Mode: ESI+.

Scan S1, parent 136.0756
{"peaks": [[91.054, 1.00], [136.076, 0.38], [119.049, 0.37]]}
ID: Composition C8H10NO+; not identified further.
Annotated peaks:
91.054: C7H7+ (CH3NO lost)
119.049: C8H7O+ (NH3 lost)
136.076: C8H10NO+ (precursor)

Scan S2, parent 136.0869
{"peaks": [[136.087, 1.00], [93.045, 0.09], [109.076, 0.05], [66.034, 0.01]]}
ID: C7H10N3+; most likely C7H9N3 as [M+H]+. No structure assigned.
Annotated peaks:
66.034: C4H4N+ (C3H6N2 lost)
93.045: C5H5N2+ (C2H5N lost)
109.076: C6H9N2+ (HCN lost)
136.087: C7H10N3+ (precursor)

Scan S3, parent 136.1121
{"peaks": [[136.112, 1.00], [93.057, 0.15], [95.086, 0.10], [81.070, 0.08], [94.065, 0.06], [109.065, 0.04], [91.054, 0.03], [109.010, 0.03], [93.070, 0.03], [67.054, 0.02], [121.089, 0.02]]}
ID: Composition C9H14N+; not identified further.
Annotated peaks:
67.054: C5H7+ (C4H7N lost)
81.070: C6H9+ (C3H5N lost)
91.054: C7H7+ (C2H7N lost)
93.057: C6H7N+•
93.070: C7H9+ (C2H5N lost)
94.065: C6H8N+ (C3H6 lost)
95.086: C7H11+ (C2H3N lost)
121.089: C8H11N+•
136.112: C9H14N+ (precursor)

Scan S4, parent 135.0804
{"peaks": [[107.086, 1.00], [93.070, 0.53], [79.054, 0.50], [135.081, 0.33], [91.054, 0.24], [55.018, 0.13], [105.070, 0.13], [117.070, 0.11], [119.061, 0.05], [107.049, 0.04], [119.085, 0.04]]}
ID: Composition C9H11O+; not identified further.
Annotated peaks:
55.018: C3H3O+ (C6H8 lost)
79.054: C6H7+ (C3H4O lost)
91.054: C7H7+ (C2H4O lost)
93.070: C7H9+ (C2H2O lost)
105.070: C8H9+ (CH2O lost)
107.049: C7H7O+ (C2H4 lost)
107.086: C8H11+ (CO lost)
117.070: C9H9+ (H2O lost)
135.081: C9H11O+ (precursor)

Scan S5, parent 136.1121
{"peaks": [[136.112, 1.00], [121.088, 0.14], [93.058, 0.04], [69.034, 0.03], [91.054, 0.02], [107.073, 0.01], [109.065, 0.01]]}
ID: Composition C9H14N+; not identified further.
Annotated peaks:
91.054: C7H7+ (C2H7N lost)
93.058: C6H7N+•
121.088: C8H11N+•
136.112: C9H14N+ (precursor)
